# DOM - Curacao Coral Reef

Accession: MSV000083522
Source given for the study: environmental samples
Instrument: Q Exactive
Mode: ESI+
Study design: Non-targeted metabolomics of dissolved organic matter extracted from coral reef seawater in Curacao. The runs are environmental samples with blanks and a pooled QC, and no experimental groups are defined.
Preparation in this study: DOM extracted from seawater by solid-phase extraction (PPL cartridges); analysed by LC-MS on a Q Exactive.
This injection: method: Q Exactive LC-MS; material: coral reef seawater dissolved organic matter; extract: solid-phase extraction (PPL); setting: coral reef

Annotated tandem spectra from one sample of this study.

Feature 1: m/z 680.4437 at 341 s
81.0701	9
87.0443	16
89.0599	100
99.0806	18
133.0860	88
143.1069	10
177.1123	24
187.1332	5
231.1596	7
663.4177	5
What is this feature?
C30H66NO15+; most likely C30H62O15 as [M+NH4]+. No structure assigned.
Assigned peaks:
- 663.4177 C30H63O15+ (NH3 lost)
- 231.1596 C12H23O4+
- 187.1332 C10H19O3+
- 177.1123 C8H17O4+
- 143.1069 C8H15O2+
- 133.0860 C6H13O3+
- 99.0806 C6H11O+
- 89.0599 C4H9O2+
- 87.0443 C4H7O2+
- 81.0701 C6H9+
Ranked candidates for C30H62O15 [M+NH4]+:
- CCC(COCCOCCOCCOCCO)(COCCOCCOCCOCCO)COCCOCCOCCOCCO (in silico): 0.10
- OCCOCCOCCOCCOCCOCCOCCCCOCCOCCOCCOCCOCCOCCOCCO: 0.04
- none of these: 0.86

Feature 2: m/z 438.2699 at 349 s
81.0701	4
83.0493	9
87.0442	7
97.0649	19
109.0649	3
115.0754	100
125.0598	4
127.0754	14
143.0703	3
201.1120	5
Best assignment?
C20H40NO9+; most likely C20H36O9 as [M+NH4]+. No structure assigned.
Assigned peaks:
- 201.1120 C10H17O4+
- 127.0754 C7H11O2+
- 125.0598 C7H9O2+
- 115.0754 C6H11O2+
- 97.0649 C6H9O+
- 87.0442 C4H7O2+
- 83.0493 C5H7O+

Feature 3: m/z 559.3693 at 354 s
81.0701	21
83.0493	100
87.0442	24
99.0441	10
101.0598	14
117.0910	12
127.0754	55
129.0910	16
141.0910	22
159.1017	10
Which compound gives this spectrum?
Ion formula C26H55O12+; adduct and structure open. Another ion of the same compound would help confirm this.
Assigned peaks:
- 159.1017 C8H15O3+
- 141.0910 C8H13O2+
- 129.0910 C7H13O2+
- 127.0754 C7H11O2+
- 117.0910 C6H13O2+
- 101.0598 C5H9O2+
- 99.0441 C5H7O2+
- 87.0442 C4H7O2+
- 83.0493 C5H7O+
- 81.0701 C6H9+

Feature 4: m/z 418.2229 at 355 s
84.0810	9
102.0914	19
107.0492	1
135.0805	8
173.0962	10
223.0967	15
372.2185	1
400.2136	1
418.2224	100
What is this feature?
Ion formula C23H32NO6+; adduct and structure open. Class: Benzene and substituted derivatives.
Assigned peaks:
- 418.2224 precursor
- 223.0967 C12H15O4+
- 173.0962 C12H13O+
- 135.0805 C9H11O+
- 107.0492 C7H7O+
- 102.0914 C5H12NO+
- 84.0810 C5H10N+

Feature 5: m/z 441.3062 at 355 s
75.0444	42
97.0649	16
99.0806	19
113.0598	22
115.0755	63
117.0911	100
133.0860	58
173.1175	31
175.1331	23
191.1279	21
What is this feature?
C21H45O9+; most likely C21H44O9 as [M+H]+. No structure assigned. Class: Organooxygen compounds.
Assigned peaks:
- 191.1279 C9H19O4+
- 175.1331 C9H19O3+
- 173.1175 C9H17O3+
- 133.0860 C6H13O3+
- 117.0911 C6H13O2+
- 115.0755 C6H11O2+
- 113.0598 C6H9O2+
- 99.0806 C6H11O+
- 97.0649 C6H9O+
- 75.0444 C3H7O2+

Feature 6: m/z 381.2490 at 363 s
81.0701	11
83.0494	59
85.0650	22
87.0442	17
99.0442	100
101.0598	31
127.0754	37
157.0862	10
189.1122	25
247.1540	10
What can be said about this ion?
C18H37O8+; most likely C18H36O8 as [M+H]+. No structure assigned.
Assigned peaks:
- 247.1540 C12H23O5+
- 189.1122 C9H17O4+
- 157.0862 C8H13O3+
- 127.0754 C7H11O2+
- 101.0598 C5H9O2+
- 99.0442 C5H7O2+
- 87.0442 C4H7O2+
- 85.0650 C5H9O+
- 83.0494 C5H7O+
- 81.0701 C6H9+

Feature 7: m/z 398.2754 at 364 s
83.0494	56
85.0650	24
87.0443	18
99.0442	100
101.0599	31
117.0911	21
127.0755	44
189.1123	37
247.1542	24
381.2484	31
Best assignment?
C18H40NO8+; most likely C18H36O8 as [M+NH4]+. No structure assigned.
Assigned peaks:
- 381.2484 C18H37O8+ (NH3 lost)
- 189.1123 C9H17O4+
- 127.0755 C7H11O2+
- 117.0911 C6H13O2+
- 101.0599 C5H9O2+
- 99.0442 C5H7O2+
- 87.0443 C4H7O2+
- 85.0650 C5H9O+
- 83.0494 C5H7O+

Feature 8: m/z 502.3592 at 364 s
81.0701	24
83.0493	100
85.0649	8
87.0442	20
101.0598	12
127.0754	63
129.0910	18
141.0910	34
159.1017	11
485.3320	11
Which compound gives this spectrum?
C23H52NO10+; most likely C23H48O10 as [M+NH4]+. No structure assigned.
Assigned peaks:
- 485.3320 C23H49O10+ (NH3 lost)
- 159.1017 C8H15O3+
- 141.0910 C8H13O2+
- 129.0910 C7H13O2+
- 127.0754 C7H11O2+
- 101.0598 C5H9O2+
- 87.0442 C4H7O2+
- 85.0649 C5H9O+
- 83.0493 C5H7O+
- 81.0701 C6H9+

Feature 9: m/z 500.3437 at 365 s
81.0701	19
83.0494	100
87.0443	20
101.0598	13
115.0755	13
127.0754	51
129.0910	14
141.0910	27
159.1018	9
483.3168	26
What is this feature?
C23H50NO10+; most likely C23H46O10 as [M+NH4]+. No structure assigned.
Assigned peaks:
- 483.3168 C23H47O10+ (NH3 lost)
- 159.1018 C8H15O3+
- 141.0910 C8H13O2+
- 129.0910 C7H13O2+
- 127.0754 C7H11O2+
- 115.0755 C6H11O2+
- 101.0598 C5H9O2+
- 87.0443 C4H7O2+
- 83.0494 C5H7O+
- 81.0701 C6H9+

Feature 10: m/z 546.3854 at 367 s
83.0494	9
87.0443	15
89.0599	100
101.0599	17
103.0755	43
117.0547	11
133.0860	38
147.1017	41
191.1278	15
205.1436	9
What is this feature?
C25H56NO11+; most likely C25H52O11 as [M+NH4]+. No structure assigned.
Assigned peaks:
- 205.1436 C10H21O4+
- 191.1278 C9H19O4+
- 147.1017 C7H15O3+
- 133.0860 C6H13O3+
- 117.0547 C5H9O3+
- 103.0755 C5H11O2+
- 101.0599 C5H9O2+
- 89.0599 C4H9O2+
- 87.0443 C4H7O2+
- 83.0494 C5H7O+

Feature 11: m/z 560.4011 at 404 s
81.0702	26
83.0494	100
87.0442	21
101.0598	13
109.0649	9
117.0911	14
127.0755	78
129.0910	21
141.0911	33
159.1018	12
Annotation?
C26H58NO11+; most likely C26H54O11 as [M+NH4]+. No structure assigned.
Assigned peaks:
- 159.1018 C8H15O3+
- 141.0911 C8H13O2+
- 129.0910 C7H13O2+
- 127.0755 C7H11O2+
- 117.0911 C6H13O2+
- 109.0649 C7H9O+
- 101.0598 C5H9O2+
- 87.0442 C4H7O2+
- 83.0494 C5H7O+
- 81.0702 C6H9+

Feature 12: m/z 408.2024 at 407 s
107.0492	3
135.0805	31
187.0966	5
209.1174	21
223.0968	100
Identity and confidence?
C21H30NO7+; most likely C21H26O7 as [M+NH4]+. No structure assigned.
Assigned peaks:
- 223.0968 C12H15O4+
- 209.1174 C12H17O3+
- 187.0966 C9H15O4+
- 135.0805 C9H11O+
Ranked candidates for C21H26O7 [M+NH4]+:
- CC(C)(c1ccc(OCC(O)CO)cc1)c1ccc(OCC(O)C(=O)O)cc1 (in silico): 0.23
- none of these: 0.77

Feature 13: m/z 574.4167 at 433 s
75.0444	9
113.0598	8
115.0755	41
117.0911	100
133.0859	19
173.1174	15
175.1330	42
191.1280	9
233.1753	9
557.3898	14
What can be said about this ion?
C27H60NO11+; most likely C27H56O11 as [M+NH4]+. No structure assigned.
Assigned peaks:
- 557.3898 C27H57O11+ (NH3 lost)
- 233.1753 C12H25O4+
- 191.1280 C9H19O4+
- 175.1330 C9H19O3+
- 173.1174 C9H17O3+
- 133.0859 C6H13O3+
- 117.0911 C6H13O2+
- 115.0755 C6H11O2+
- 113.0598 C6H9O2+
- 75.0444 C3H7O2+

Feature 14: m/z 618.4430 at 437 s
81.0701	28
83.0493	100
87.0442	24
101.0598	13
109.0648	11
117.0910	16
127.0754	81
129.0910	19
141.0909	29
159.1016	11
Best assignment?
C29H64NO12+; most likely C29H60O12 as [M+NH4]+. No structure assigned.
Assigned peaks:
- 159.1016 C8H15O3+
- 141.0909 C8H13O2+
- 129.0910 C7H13O2+
- 127.0754 C7H11O2+
- 117.0910 C6H13O2+
- 109.0648 C7H9O+
- 101.0598 C5H9O2+
- 87.0442 C4H7O2+
- 83.0493 C5H7O+
- 81.0701 C6H9+

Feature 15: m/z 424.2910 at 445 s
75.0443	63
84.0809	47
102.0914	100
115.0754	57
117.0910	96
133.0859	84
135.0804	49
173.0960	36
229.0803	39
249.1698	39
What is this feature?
Ion formula C20H42NO8+; adduct and structure open.
Assigned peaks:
- 249.1698 C12H25O5+
- 173.0960 C12H13O+
- 135.0804 C9H11O+
- 133.0859 C6H13O3+
- 117.0910 C6H13O2+
- 115.0754 C6H11O2+
- 75.0443 C3H7O2+

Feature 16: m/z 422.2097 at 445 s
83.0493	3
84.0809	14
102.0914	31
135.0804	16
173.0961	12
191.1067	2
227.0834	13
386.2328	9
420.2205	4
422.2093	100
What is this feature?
C23H33ClNO4+; most likely C23H32ClNO4 as [M+H]+. No structure assigned.
Assigned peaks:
- 422.2093 precursor
- 386.2328 C23H32NO4+ (HCl lost)
- 227.0834 C12H16ClO2+
- 191.1067 C12H15O2+
- 173.0961 C12H13O+
- 135.0804 C9H11O+
- 102.0914 C5H12NO+
- 84.0809 C5H10N+
- 83.0493 C5H7O+
Ranked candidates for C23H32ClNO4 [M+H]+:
- CN(C)CC(O)COc1ccc(C(C)(C)c2ccc(OCC(O)CCl)cc2)cc1 (in silico): 0.12
- CCNCC(O)COc1ccc(C(C)(C)c2ccc(OCC(O)CCl)cc2)cc1 (in silico): 0.07
- none of these: 0.81

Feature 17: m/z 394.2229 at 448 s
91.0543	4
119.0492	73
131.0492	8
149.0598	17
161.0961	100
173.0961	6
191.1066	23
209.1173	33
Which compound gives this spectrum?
Ion formula C21H32NO6+; adduct and structure open.
Assigned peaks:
- 209.1173 C12H17O3+
- 191.1066 C12H15O2+
- 173.0961 C12H13O+
- 161.0961 C11H13O+
- 149.0598 C9H9O2+
- 131.0492 C9H7O+
- 119.0492 C8H7O+
- 91.0543 C7H7+

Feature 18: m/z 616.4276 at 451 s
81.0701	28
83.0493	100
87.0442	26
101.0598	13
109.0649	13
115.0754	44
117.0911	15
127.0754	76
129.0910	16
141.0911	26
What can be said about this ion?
C29H62NO12+; most likely C29H58O12 as [M+NH4]+. No structure assigned.
Assigned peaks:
- 141.0911 C8H13O2+
- 129.0910 C7H13O2+
- 127.0754 C7H11O2+
- 117.0911 C6H13O2+
- 115.0754 C6H11O2+
- 109.0649 C7H9O+
- 101.0598 C5H9O2+
- 87.0442 C4H7O2+
- 83.0493 C5H7O+
- 81.0701 C6H9+

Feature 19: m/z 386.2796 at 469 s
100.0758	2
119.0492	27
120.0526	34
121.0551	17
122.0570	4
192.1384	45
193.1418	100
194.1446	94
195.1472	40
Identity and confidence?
No annotation.

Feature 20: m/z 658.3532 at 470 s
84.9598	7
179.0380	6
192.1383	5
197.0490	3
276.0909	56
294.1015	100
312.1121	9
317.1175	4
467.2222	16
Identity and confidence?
No confident match or formula.

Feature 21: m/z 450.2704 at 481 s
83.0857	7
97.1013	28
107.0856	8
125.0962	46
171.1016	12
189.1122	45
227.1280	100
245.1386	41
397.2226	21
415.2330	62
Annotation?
Ion formula probably C21H40NO9+.
Assigned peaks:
- 415.2330 C21H35O8+ (H2O + NH3 lost)
- 397.2226 C21H33O7+ (2 H2O + NH3 lost)
- 245.1386 C12H21O5+
- 227.1280 C12H19O4+
- 189.1122 C9H17O4+
- 171.1016 C9H15O3+
- 125.0962 C8H13O+
- 107.0856 C8H11+
- 97.1013 C7H13+
- 83.0857 C6H11+

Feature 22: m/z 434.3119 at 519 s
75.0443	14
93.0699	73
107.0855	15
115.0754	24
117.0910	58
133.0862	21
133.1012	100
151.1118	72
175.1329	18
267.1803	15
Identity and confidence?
C22H44NO7+; most likely C22H40O7 as [M+NH4]+. No structure assigned.
Assigned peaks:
- 267.1803 C12H27O6+
- 175.1329 C9H19O3+
- 151.1118 C10H15O+
- 133.1012 C10H13+
- 133.0862 C6H13O3+
- 117.0910 C6H13O2+
- 115.0754 C6H11O2+
- 107.0855 C8H11+
- 93.0699 C7H9+
- 75.0443 C3H7O2+

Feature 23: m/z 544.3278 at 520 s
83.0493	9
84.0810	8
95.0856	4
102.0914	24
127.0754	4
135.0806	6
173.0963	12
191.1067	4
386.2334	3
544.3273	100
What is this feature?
Ion formula C31H46NO7+; adduct and structure open.
Assigned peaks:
- 544.3273 precursor
- 386.2334 C23H32NO4+
- 191.1067 C12H15O2+
- 173.0963 C12H13O+
- 135.0806 C9H11O+
- 127.0754 C7H11O2+
- 102.0914 C5H12NO+
- 95.0856 C7H11+
- 84.0810 C5H10N+
- 83.0493 C5H7O+

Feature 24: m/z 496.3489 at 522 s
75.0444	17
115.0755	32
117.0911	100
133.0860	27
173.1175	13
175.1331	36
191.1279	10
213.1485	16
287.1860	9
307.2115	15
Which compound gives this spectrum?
C24H50NO9+; most likely C24H46O9 as [M+NH4]+. No structure assigned.
Assigned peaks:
- 307.2115 C15H31O6+
- 213.1485 C12H21O3+
- 191.1279 C9H19O4+
- 175.1331 C9H19O3+
- 173.1175 C9H17O3+
- 133.0860 C6H13O3+
- 117.0911 C6H13O2+
- 115.0755 C6H11O2+
- 75.0444 C3H7O2+

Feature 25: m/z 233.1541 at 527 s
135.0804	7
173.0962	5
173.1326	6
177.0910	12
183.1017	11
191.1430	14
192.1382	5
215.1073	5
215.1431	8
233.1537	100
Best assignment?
Ion formula C15H21O2+; adduct and structure open.
Assigned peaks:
- 233.1537 precursor
- 215.1431 C15H19O+ (H2O lost)
- 191.1430 C13H19O+ (C2H2O lost)
- 177.0910 C11H13O2+ (C4H8 lost)
- 173.1326 C13H17+ (C2H4O2 lost)
- 173.0962 C12H13O+ (C3H8O lost)
- 135.0804 C9H11O+ (C6H10O lost)

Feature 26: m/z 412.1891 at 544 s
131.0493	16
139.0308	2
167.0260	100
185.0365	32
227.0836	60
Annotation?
C21H31ClNO5+; most likely C21H27ClO5 as [M+NH4]+. No structure assigned.
Assigned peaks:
- 227.0836 C12H16ClO2+
- 185.0365 C9H10ClO2+
- 167.0260 C9H8ClO+
- 131.0493 C9H7O+
Ranked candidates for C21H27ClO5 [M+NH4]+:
- CC(C)(c1ccc(OCC(O)CO)cc1)c1ccc(OCC(O)CCl)cc1: 0.21
- none of these: 0.79

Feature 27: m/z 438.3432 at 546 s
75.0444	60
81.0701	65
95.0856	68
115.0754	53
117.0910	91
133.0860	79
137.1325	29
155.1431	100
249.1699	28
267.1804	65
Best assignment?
C22H48NO7+; most likely C22H44O7 as [M+NH4]+. No structure assigned.
Assigned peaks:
- 267.1804 C12H27O6+
- 249.1699 C12H25O5+
- 155.1431 C10H19O+
- 137.1325 C10H17+
- 133.0860 C6H13O3+
- 117.0910 C6H13O2+
- 115.0754 C6H11O2+
- 95.0856 C7H11+
- 81.0701 C6H9+
- 75.0444 C3H7O2+

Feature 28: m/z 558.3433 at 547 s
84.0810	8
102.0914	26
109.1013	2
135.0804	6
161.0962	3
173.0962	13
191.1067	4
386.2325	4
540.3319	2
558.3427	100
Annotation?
C32H48NO7+; most likely C32H47NO7 as [M+H]+. No structure assigned. Class: Benzene and substituted derivatives.
Assigned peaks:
- 558.3427 precursor
- 540.3319 C32H46NO6+ (H2O lost)
- 386.2325 C23H32NO4+
- 191.1067 C12H15O2+
- 173.0962 C12H13O+
- 161.0962 C11H13O+
- 135.0804 C9H11O+
- 109.1013 C8H13+
- 102.0914 C5H12NO+
- 84.0810 C5H10N+

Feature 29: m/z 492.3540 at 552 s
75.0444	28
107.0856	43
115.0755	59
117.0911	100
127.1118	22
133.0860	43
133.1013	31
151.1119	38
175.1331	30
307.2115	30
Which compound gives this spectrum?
C25H50NO8+; most likely C25H46O8 as [M+NH4]+. No structure assigned.
Assigned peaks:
- 307.2115 C15H31O6+
- 175.1331 C9H19O3+
- 151.1119 C10H15O+
- 133.1013 C10H13+
- 133.0860 C6H13O3+
- 127.1118 C8H15O+
- 117.0911 C6H13O2+
- 115.0755 C6H11O2+
- 107.0856 C8H11+
- 75.0444 C3H7O2+

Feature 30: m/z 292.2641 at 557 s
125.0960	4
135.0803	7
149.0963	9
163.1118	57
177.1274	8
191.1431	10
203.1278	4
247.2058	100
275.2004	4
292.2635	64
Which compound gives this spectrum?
Ion formula C19H34NO+; adduct and structure open. Class: Benzene and substituted derivatives.
Assigned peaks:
- 292.2635 precursor
- 247.2058 C17H27O+ (C2H7N lost)
- 191.1431 C13H19O+
- 177.1274 C12H17O+
- 163.1118 C11H15O+
- 149.0963 C10H13O+
- 135.0803 C9H11O+
